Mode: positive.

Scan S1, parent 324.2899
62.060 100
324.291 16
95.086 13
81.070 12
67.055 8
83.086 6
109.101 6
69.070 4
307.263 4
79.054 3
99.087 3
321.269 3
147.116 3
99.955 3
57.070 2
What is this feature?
[M+H]+ of NAE 18:2, C20H37NO2. Estimated probability 0.97. Retention time: 7.0 min.
Peak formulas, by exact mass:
  324.291 C20H38NO2+ (precursor)
  109.101 C8H13+
  95.086 C7H11+
  83.086 C6H11+
  81.070 C6H9+
  69.070 C5H9+
  67.055 C5H7+
  62.060 C2H8NO+

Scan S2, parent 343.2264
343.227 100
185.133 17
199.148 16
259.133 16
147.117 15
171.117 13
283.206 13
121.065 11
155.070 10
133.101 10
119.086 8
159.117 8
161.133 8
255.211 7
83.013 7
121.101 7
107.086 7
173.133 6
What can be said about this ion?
Composition C22H31O3+; not identified further. Estimated probability 1.00. Retention time: 7.1 min.
Peak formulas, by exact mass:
  343.227 C22H31O3+ (precursor)
  283.206 C20H27O+ (loss of C2H4O2)
  259.133 C16H19O3+ (loss of C6H12)
  255.211 C19H27+ (loss of C3H4O3)
  199.148 C15H19+
  185.133 C14H17+
  173.133 C13H17+
  171.117 C13H15+
  161.133 C12H17+
  159.117 C12H15+
  155.070 C8H11O3+
  147.117 C11H15+
  133.101 C10H13+
  121.101 C9H13+
  121.065 C8H9O+
  119.086 C9H11+
  107.086 C8H11+
  83.013 C4H3O2+
Candidates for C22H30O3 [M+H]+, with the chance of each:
  9,10-Deoxytridachione, CCC=C(C)C1C(C)=CC(C)=CC1(C)c1oc(OC)c(C)c(=O)c1C, p=24%
  CCC1C2(C)C=C(C)C=C(C)C2C1(C)c1oc(OC)c(C)c(=O)c1C, p=5%
  CCC=C(C)C=C(C)C=C(C)C=C(C)c1oc(OC)c(C)c(=O)c1C, p=4%
  something else, p=67%

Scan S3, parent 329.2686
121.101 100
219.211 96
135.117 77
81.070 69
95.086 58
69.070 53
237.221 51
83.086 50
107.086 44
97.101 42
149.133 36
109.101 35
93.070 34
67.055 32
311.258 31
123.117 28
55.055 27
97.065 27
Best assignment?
Likely formula C19H36O4 ([M+H]+, ion C19H37O4+). Class: Glycerolipids. Estimated probability 0.97. Retention time: 7.1 min.
Peak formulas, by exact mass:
  311.258 C19H35O3+ (loss of H2O)
  237.221 C16H29O+ (loss of C3H8O3)
  219.211 C16H27+
  149.133 C11H17+
  135.117 C10H15+
  123.117 C9H15+
  121.101 C9H13+
  109.101 C8H13+
  107.086 C8H11+
  97.101 C7H13+
  97.065 C6H9O+
  95.086 C7H11+
  93.070 C7H9+
  83.086 C6H11+
  81.070 C6H9+
  69.070 C5H9+
  67.055 C5H7+
  55.055 C4H7+

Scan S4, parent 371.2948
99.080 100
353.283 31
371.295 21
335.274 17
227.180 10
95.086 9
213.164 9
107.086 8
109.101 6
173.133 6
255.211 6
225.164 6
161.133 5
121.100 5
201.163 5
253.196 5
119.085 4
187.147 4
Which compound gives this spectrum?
Composition C25H39O2+; not identified further. Class: Steroids and steroid derivatives. Estimated probability 1.00. Retention time: 7.1 min.
Peak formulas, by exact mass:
  371.295 C25H39O2+ (precursor)
  353.283 C25H37O+ (loss of H2O)
  335.274 C25H35+ (loss of 2 H2O)
  255.211 C19H27+
  253.196 C19H25+
  227.180 C17H23+
  225.164 C17H21+
  213.164 C16H21+
  201.163 C15H21+
  187.147 C14H19+
  173.133 C13H17+
  161.133 C12H17+
  121.100 C9H13+
  119.085 C9H11+
  109.101 C8H13+
  107.086 C8H11+
  99.080 C6H11O+
  95.086 C7H11+

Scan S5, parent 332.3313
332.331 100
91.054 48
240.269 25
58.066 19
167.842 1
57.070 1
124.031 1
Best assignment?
Benzyl-dimethyl-tetradecylammonium, CCCCCCCCCCCCCC[N+](C)(C)Cc1ccccc1 or a close isomer (C23H42N, [M]+). Class: Benzene and substituted derivatives. Estimated probability 0.97. Retention time: 7.1 min.
Peak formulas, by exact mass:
  332.331 C23H42N+ (precursor)
  240.269 C16H34N+ (loss of C7H8)
  91.054 C7H7+
  58.066 C3H8N+
Candidates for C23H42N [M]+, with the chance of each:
  Benzyl-dimethyl-tetradecylammonium, CCCCCCCCCCCCCC[N+](C)(C)Cc1ccccc1, p=97%
  something else, p=3%

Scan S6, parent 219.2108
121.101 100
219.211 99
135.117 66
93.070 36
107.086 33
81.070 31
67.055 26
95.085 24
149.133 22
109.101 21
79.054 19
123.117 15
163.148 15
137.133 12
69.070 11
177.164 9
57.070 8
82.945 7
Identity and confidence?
Composition C16H27+; not identified further. Possibly formed in the source. Estimated probability 1.00. Retention time: 7.1 min.
Peak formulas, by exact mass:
  219.211 C16H27+ (precursor)
  177.164 C13H21+ (loss of C3H6)
  163.148 C12H19+ (loss of C4H8)
  149.133 C11H17+ (loss of C5H10)
  137.133 C10H17+ (loss of C6H10)
  135.117 C10H15+ (loss of C6H12)
  123.117 C9H15+ (loss of C7H12)
  121.101 C9H13+ (loss of C7H14)
  109.101 C8H13+
  107.086 C8H11+
  95.085 C7H11+
  93.070 C7H9+
  81.070 C6H9+
  79.054 C6H7+
  69.070 C5H9+
  67.055 C5H7+
  57.070 C4H9+

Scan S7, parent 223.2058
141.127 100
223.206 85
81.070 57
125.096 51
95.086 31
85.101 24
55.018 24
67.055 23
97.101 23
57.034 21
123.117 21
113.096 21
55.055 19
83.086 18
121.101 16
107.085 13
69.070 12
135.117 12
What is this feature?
Composition C15H27O+; not identified further. Estimated probability 1.00. Retention time: 7.2 min.
Peak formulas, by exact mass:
  223.206 C15H27O+ (precursor)
  141.127 C9H17O+ (loss of C6H10)
  135.117 C10H15+ (loss of C5H12O)
  125.096 C8H13O+ (loss of C7H14)
  123.117 C9H15+
  121.101 C9H13+
  113.096 C7H13O+
  107.085 C8H11+
  97.101 C7H13+
  95.086 C7H11+
  85.101 C6H13+
  83.086 C6H11+
  81.070 C6H9+
  69.070 C5H9+
  67.055 C5H7+
  57.034 C3H5O+
  55.055 C4H7+
  55.018 C3H3O+

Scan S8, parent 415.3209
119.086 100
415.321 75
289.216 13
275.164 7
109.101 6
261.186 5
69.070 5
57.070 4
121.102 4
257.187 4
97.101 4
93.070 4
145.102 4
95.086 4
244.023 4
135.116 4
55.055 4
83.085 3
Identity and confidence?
Composition C27H43O3+; not identified further. Estimated probability 1.00. Retention time: 7.2 min.
Peak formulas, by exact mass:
  415.321 C27H43O3+ (precursor)
  289.216 C19H29O2+
  275.164 C17H23O3+
  121.102 C9H13+
  119.086 C9H11+
  109.101 C8H13+
  97.101 C7H13+
  69.070 C5H9+
  57.070 C4H9+

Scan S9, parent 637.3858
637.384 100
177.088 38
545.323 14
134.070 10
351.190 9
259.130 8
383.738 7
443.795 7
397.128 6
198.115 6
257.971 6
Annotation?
Not annotated. Retention time: 7.2 min.

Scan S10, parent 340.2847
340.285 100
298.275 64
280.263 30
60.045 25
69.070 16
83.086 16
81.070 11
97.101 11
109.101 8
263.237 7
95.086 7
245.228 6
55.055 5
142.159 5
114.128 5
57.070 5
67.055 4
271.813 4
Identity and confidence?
Likely formula C20H37NO3 ([M+H]+, ion C20H38NO3+). Class: Fatty Acyls. Estimated probability 0.77. Retention time: 7.3 min.
Peak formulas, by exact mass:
  340.285 C20H38NO3+ (precursor)
  298.275 C18H36NO2+ (loss of C2H2O)
  280.263 C18H34NO+ (loss of C2H4O2)
  263.237 C18H31O+ (loss of C2H7NO2)
  142.159 C9H20N+
  114.128 C7H16N+
  109.101 C8H13+
  97.101 C7H13+
  95.086 C7H11+
  83.086 C6H11+
  81.070 C6H9+
  69.070 C5H9+
  67.055 C5H7+
  60.045 C2H6NO+
  57.070 C4H9+
  55.055 C4H7+

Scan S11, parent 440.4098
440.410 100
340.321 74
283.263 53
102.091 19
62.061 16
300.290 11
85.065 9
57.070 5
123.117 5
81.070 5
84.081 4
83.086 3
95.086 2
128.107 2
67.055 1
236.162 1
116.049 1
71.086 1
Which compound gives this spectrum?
Likely formula C27H53NO3 ([M+H]+, ion C27H54NO3+). Class: Fatty Acyls. Estimated probability 0.98. Retention time: 7.3 min.
Peak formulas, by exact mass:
  440.410 C27H54NO3+ (precursor)
  340.321 C21H42NO2+
  300.290 C18H38NO2+
  283.263 C18H35O2+
  123.117 C9H15+
  102.091 C5H12NO+
  85.065 C5H9O+
  84.081 C5H10N+
  83.086 C6H11+
  81.070 C6H9+
  62.061 C2H8NO+
  57.070 C4H9+
Candidates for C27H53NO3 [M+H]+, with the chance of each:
  CCCCCCCCCCCCCCCC(=O)OCCN1C(C)(C)CC(O)CC1(C)C (in silico), p=20%
  something else, p=80%

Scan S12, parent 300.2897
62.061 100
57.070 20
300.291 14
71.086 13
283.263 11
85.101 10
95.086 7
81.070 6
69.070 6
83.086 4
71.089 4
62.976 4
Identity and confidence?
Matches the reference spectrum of Palmitoylethanolamide. Formula C18H37NO2, ion [M+H]+, structure CCCCCCCCCCCCCCCC(=O)NCCO. Lipid shorthand: NAE 16:0. Chain isomers are possible. Class: Organic acids and derivatives > Carboximidic acids and derivatives. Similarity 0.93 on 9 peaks. Retention time: 7.3 min.
Peak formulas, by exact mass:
  300.291 C18H38NO2+ (precursor)
  283.263 C18H35O2+ (loss of NH3)
  95.086 C7H11+
  85.101 C6H13+
  83.086 C6H11+
  81.070 C6H9+
  71.086 C5H11+
  69.070 C5H9+
  62.061 C2H8NO+
  57.070 C4H9+

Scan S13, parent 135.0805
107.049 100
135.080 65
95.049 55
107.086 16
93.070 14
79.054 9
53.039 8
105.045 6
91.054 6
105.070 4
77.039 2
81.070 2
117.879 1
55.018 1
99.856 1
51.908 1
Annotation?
Composition C9H11O+; not identified further. Class: Phenol ethers. Estimated probability 1.00. Retention time: 7.5 min.
Peak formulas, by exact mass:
  135.080 C9H11O+ (precursor)
  107.086 C8H11+ (loss of CO)
  107.049 C7H7O+ (loss of C2H4)
  95.049 C6H7O+ (loss of C3H4)
  93.070 C7H9+ (loss of C2H2O)
  91.054 C7H7+ (loss of C2H4O)
  79.054 C6H7+ (loss of C3H4O)
  53.039 C4H5+ (loss of C5H6O)

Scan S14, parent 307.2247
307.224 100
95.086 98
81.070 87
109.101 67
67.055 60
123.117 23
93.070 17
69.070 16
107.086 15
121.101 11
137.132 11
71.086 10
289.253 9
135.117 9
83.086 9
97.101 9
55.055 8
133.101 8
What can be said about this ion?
Composition C17H32NaO3+; not identified further. Another ion of the same compound would help confirm this. Estimated probability 0.98. Retention time: 7.5 min.
Peak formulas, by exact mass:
  307.224 C17H32NaO3+ (precursor)
  137.132 C10H17+
  135.117 C10H15+
  133.101 C10H13+
  123.117 C9H15+
  121.101 C9H13+
  109.101 C8H13+
  107.086 C8H11+
  97.101 C7H13+
  95.086 C7H11+
  93.070 C7H9+
  83.086 C6H11+
  81.070 C6H9+
  71.086 C5H11+
  69.070 C5H9+
  67.055 C5H7+
  55.055 C4H7+

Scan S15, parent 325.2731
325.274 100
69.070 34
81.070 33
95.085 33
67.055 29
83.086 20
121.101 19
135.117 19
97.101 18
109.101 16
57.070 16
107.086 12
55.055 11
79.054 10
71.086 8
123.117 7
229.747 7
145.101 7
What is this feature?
Composition C20H37O3+; not identified further. Estimated probability 1.00. Retention time: 7.5 min.
Peak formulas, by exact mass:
  325.274 C20H37O3+ (precursor)
  145.101 C11H13+
  135.117 C10H15+
  123.117 C9H15+
  121.101 C9H13+
  109.101 C8H13+
  107.086 C8H11+
  97.101 C7H13+
  95.085 C7H11+
  83.086 C6H11+
  81.070 C6H9+
  79.054 C6H7+
  71.086 C5H11+
  69.070 C5H9+
  67.055 C5H7+
  57.070 C4H9+
  55.055 C4H7+

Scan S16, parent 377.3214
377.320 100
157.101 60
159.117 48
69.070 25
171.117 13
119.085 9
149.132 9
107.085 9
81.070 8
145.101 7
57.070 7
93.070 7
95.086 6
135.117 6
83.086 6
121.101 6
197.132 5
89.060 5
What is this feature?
Composition C28H41+; not identified further. Estimated probability 0.99. Retention time: 7.6 min.
Peak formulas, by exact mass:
  377.320 C28H41+ (precursor)
  197.132 C15H17+
  171.117 C13H15+
  159.117 C12H15+
  157.101 C12H13+
  149.132 C11H17+
  145.101 C11H13+
  135.117 C10H15+
  121.101 C9H13+
  119.085 C9H11+
  107.085 C8H11+
  95.086 C7H11+
  93.070 C7H9+
  83.086 C6H11+
  81.070 C6H9+
  69.070 C5H9+
  57.070 C4H9+
Candidates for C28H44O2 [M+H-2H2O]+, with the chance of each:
  CC1=C(C=CC2=CCCC3(C)C2CCC3C(C)C=CC(C)C(C)C)CC(O)CC1O, p=6%
  CC(C)C(C)C=CC(C)C1CCC2C3=C(CCC21C)C1(C)CCC(O)CC1(O)C=C3 (in silico), p=5%
  something else, p=89%

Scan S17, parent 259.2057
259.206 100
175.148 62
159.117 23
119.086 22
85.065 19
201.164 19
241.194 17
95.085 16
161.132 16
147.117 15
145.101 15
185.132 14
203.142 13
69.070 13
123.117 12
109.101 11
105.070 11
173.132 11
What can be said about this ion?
Composition C18H27O+; not identified further. Class: Prenol lipids. Estimated probability 1.00. Retention time: 7.6 min.
Peak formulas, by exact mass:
  259.206 C18H27O+ (precursor)
  241.194 C18H25+ (loss of H2O)
  203.142 C14H19O+ (loss of C4H8)
  201.164 C15H21+ (loss of C3H6O)
  185.132 C14H17+ (loss of C4H10O)
  175.148 C13H19+ (loss of C5H8O)
  173.132 C13H17+ (loss of C5H10O)
  161.132 C12H17+ (loss of C6H10O)
  159.117 C12H15+
  147.117 C11H15+
  145.101 C11H13+
  123.117 C9H15+
  119.086 C9H11+
  109.101 C8H13+
  105.070 C8H9+
  95.085 C7H11+
  85.065 C5H9O+
  69.070 C5H9+

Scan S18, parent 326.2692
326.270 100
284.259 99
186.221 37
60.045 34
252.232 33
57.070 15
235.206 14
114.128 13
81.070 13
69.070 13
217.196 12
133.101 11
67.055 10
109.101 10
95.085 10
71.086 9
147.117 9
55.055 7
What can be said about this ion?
Composition C19H36NO3+; not identified further. Estimated probability 0.97. Retention time: 7.6 min.
Peak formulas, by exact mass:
  326.270 C19H36NO3+ (precursor)
  284.259 C17H34NO2+ (loss of C2H2O)
  252.232 C16H30NO+ (loss of C3H6O2)
  235.206 C16H27O+ (loss of C3H9NO2)
  217.196 C16H25+
  186.221 C12H28N+
  147.117 C11H15+
  133.101 C10H13+
  114.128 C7H16N+
  109.101 C8H13+
  95.085 C7H11+
  81.070 C6H9+
  71.086 C5H11+
  69.070 C5H9+
  67.055 C5H7+
  60.045 C2H6NO+
  57.070 C4H9+
  55.055 C4H7+

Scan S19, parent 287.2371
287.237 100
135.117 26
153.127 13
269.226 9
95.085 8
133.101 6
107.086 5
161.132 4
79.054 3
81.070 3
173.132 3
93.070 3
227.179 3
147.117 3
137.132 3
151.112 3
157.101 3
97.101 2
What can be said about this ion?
Composition C20H31O+; not identified further. Estimated probability 0.98. Retention time: 7.7 min.
Peak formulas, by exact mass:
  287.237 C20H31O+ (precursor)
  269.226 C20H29+ (loss of H2O)
  227.179 C17H23+ (loss of C3H8O)
  173.132 C13H17+
  161.132 C12H17+
  157.101 C12H13+
  153.127 C10H17O+
  151.112 C10H15O+
  147.117 C11H15+
  137.132 C10H17+
  135.117 C10H15+
  133.101 C10H13+
  107.086 C8H11+
  97.101 C7H13+
  95.085 C7H11+
  93.070 C7H9+
  81.070 C6H9+
  79.054 C6H7+
Candidates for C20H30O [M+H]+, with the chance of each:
  CC1(C)C2CC=C(COCC3=CCC4CC3C4(C)C)C1C2, p=6%
  CC12CCC(C=C1OC1=CC3CCC1(C)C3(C)C)C2(C)C, p=4%
  C=CC1CCC(C=C)(OC2(C=C)CCC(C=C)CC2)CC1, p=3%
  something else, p=87%

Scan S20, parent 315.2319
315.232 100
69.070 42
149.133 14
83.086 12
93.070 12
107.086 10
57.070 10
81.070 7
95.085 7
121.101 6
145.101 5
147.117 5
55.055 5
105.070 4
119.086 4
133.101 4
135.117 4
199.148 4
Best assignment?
Composition C21H31O2+; not identified further. Estimated probability 1.00. Retention time: 7.8 min.
Peak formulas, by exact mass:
  315.232 C21H31O2+ (precursor)
  199.148 C15H19+
  149.133 C11H17+
  147.117 C11H15+
  145.101 C11H13+
  135.117 C10H15+
  133.101 C10H13+
  121.101 C9H13+
  119.086 C9H11+
  107.086 C8H11+
  105.070 C8H9+
  95.085 C7H11+
  93.070 C7H9+
  83.086 C6H11+
  81.070 C6H9+
  69.070 C5H9+
  57.070 C4H9+
  55.055 C4H7+

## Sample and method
Source given for the study: environmental samples
Mass spectrometer: Q Exactive
Method: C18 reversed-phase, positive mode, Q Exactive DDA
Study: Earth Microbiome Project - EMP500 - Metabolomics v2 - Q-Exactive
